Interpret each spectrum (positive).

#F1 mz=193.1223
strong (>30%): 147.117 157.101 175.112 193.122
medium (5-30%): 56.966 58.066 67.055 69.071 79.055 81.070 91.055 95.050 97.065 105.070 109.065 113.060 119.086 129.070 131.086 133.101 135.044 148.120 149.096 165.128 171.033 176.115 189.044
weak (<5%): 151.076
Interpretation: The ion is C12H17O2+. Confidence 1.00. Retention time: 4.2 min.
Peaks: 67.055 = C5H7+; 69.071 = C5H9+; 79.055 = C6H7+; 81.070 = C6H9+; 91.055 = C7H7+; 95.050 = C6H7O+ loss of C6H10O; 97.065 = C6H9O+ loss of C6H8O; 105.070 = C8H9+ loss of C4H8O2; 109.065 = C7H9O+ loss of C5H8O; 113.060 = C6H9O2+ loss of C6H8; 119.086 = C9H11+ loss of C3H6O2; 129.070 = C10H9+ loss of C2H8O2; 131.086 = C10H11+ loss of C2H6O2; 133.101 = C10H13+ loss of C2H4O2; 135.044 = C8H7O2+ loss of C4H10; 147.117 = C11H15+ loss of CH2O2; 149.096 = C10H13O+ loss of C2H4O; 151.076 = C9H11O2+ loss of C3H6; 157.101 = C12H13+ loss of 2 H2O; 165.128 = C11H17O+ loss of CO; 175.112 = C12H15O+ loss of H2O; 193.122 = C12H17O2+ precursor

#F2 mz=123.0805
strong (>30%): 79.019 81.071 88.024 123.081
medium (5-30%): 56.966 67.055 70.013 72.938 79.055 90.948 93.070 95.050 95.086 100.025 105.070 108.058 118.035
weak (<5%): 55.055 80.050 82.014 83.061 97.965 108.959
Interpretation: C8H11O+; most likely C8H10O as [M+H]+. No structure assigned. Confidence 0.99. Retention time: 4.3 min.
Peaks: 55.055 = C4H7+ loss of C4H4O; 67.055 = C5H7+ loss of C3H4O; 79.019 = C5H3O+ loss of C3H8; 79.055 = C6H7+ loss of C2H4O; 81.071 = C6H9+ loss of C2H2O; 93.070 = C7H9+ loss of CH2O; 95.050 = C6H7O+ loss of C2H4; 95.086 = C7H11+ loss of CO; 105.070 = C8H9+ loss of H2O; 108.058 = C7H8O+•; 123.081 = C8H11O+ precursor

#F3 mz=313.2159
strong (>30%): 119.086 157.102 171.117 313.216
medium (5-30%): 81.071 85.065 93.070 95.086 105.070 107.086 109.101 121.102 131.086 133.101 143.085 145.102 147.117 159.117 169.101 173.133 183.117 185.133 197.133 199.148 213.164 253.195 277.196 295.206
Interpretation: Ion formula probably C21H29O2+. May be an in-source fragment. Confidence 0.81. Retention time: 4.3 min.
Peaks: 81.071 = C6H9+; 85.065 = C5H9O+; 93.070 = C7H9+; 95.086 = C7H11+; 105.070 = C8H9+; 107.086 = C8H11+; 109.101 = C8H13+; 119.086 = C9H11+; 121.102 = C9H13+; 131.086 = C10H11+; 133.101 = C10H13+; 143.085 = C11H11+; 145.102 = C11H13+; 147.117 = C11H15+; 157.102 = C12H13+; 159.117 = C12H15+; 169.101 = C13H13+; 171.117 = C13H15+; 173.133 = C13H17+; 183.117 = C14H15+; 185.133 = C14H17+; 197.133 = C15H17+; 199.148 = C15H19+; 213.164 = C16H21+; 253.195 = C19H25+ loss of C2H4O2; 277.196 = C21H25+ loss of 2 H2O; 295.206 = C21H27O+ loss of H2O; 313.216 = C21H29O2+ precursor

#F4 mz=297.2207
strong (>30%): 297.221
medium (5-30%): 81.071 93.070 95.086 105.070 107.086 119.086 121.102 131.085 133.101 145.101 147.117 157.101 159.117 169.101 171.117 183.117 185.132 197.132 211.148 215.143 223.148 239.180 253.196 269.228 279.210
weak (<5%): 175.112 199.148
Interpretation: The ion is C21H29O+. Class: Steroids and steroid derivatives. Confidence 1.00. Retention time: 4.3 min.
Ranked candidates for C21H30O2 [M+H-H2O]+: 16-Dehydropregnenolone, CC(=O)C1=CCC2C3CC=C4CC(O)CCC4(C)C3CCC12C 0.15; 3alpha-Ethynyl-3-hydroxy-5alpha-androstan-17-one, C#CC1(O)CCC2(C)C(CCC3C4CCC(=O)C4(C)CCC32)C1 0.06; 17-alpha-Pregn-5-en-20-yne-3-beta,17-beta-diol, C#CC1(O)CCC2C3CC=C4CC(O)CCC4(C)C3CCC21C 0.05; C#CCC12CCC3C(CCC4CC(O)CCC43C)C1CCC2=O 0.05; CC12CCC3C(CC=C4CC(O)CCC43C)C1CCC2=CC=O 0.04; not listed 0.65
Peaks: 81.071 = C6H9+; 93.070 = C7H9+; 95.086 = C7H11+; 105.070 = C8H9+; 107.086 = C8H11+; 119.086 = C9H11+; 121.102 = C9H13+; 131.085 = C10H11+; 133.101 = C10H13+; 145.101 = C11H13+; 147.117 = C11H15+; 157.101 = C12H13+; 159.117 = C12H15+; 169.101 = C13H13+; 171.117 = C13H15+; 175.112 = C12H15O+; 183.117 = C14H15+; 185.132 = C14H17+; 197.132 = C15H17+; 199.148 = C15H19+ loss of C6H10O; 211.148 = C16H19+ loss of C5H10O; 223.148 = C17H19+ loss of C4H10O; 239.180 = C18H23+ loss of C3H6O; 253.196 = C19H25+ loss of C2H4O; 269.228 = C20H29+ loss of CO; 279.210 = C21H27+ loss of H2O; 297.221 = C21H29O+ precursor

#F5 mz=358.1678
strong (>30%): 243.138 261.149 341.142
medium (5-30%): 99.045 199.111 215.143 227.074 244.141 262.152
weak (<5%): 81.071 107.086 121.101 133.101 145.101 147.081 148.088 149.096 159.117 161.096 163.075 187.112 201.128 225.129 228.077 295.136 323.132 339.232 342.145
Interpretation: C17H28NO5S+; most likely C17H24O5S as [M+NH4]+. No structure assigned. Confidence 0.97. Retention time: 4.4 min.
Peaks: 99.045 = C5H7O2+; 199.111 = C14H15O+; 215.143 = C15H19O+; 227.074 = C11H15O3S+; 243.138 = C16H19O2+; 261.149 = C16H21O3+ loss of CH7NO2S; 341.142 = C17H25O5S+ loss of NH3

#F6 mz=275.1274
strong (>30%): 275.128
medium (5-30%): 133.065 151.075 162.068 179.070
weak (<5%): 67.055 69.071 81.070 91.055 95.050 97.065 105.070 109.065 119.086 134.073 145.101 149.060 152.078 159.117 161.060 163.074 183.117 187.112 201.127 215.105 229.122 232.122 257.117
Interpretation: The ion is C16H19O4+. Confidence 1.00. Retention time: 4.4 min.
Peaks: 67.055 = C5H7+; 69.071 = C5H9+; 81.070 = C6H9+; 91.055 = C7H7+; 95.050 = C6H7O+; 97.065 = C6H9O+; 105.070 = C8H9+; 109.065 = C7H9O+; 119.086 = C9H11+; 133.065 = C9H9O+; 145.101 = C11H13+; 149.060 = C9H9O2+; 151.075 = C9H11O2+; 159.117 = C12H15+; 161.060 = C10H9O2+; 162.068 = C10H10O2+•; 179.070 = C10H11O3+ loss of C6H8O; 183.117 = C14H15+ loss of C2H4O4; 187.112 = C13H15O+ loss of C3H4O3; 201.127 = C14H17O+ loss of C2H2O3; 229.122 = C15H17O2+ loss of CH2O2; 257.117 = C16H17O3+ loss of H2O; 275.128 = C16H19O4+ precursor

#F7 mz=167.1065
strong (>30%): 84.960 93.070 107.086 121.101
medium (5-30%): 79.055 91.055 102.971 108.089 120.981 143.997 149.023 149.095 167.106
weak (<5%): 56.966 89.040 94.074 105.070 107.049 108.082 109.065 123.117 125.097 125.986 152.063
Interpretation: The ion is C10H15O2+. Confidence 1.00. Retention time: 4.5 min.
Peaks: 79.055 = C6H7+ loss of C4H8O2; 91.055 = C7H7+ loss of C3H8O2; 93.070 = C7H9+ loss of C3H6O2; 107.086 = C8H11+ loss of C2H4O2; 121.101 = C9H13+ loss of CH2O2; 125.097 = C8H13O+ loss of C2H2O; 149.095 = C10H13O+ loss of H2O; 167.106 = C10H15O2+ precursor

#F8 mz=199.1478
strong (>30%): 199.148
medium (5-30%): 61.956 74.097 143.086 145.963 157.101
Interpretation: The ion is C15H19+. Confidence 0.99. Retention time: 4.5 min.
Peaks: 143.086 = C11H11+ loss of C4H8; 157.101 = C12H13+ loss of C3H6; 199.148 = C15H19+ precursor

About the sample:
Organism or sample type: Rattus norvegicus
Mass spectrometer: Q Exactive
Latitude and longitude as deposited: 42.06 N, 87.67 W
Time: time point 4
Treatment: control diet
Sleep: ad libitum
Method: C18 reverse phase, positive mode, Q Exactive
Strain: Sprague Dawley
Material: feces
Extract: methanol-water methanol-water (1:1)
Study: ONR Primary - Stool and Plasma
MassIVE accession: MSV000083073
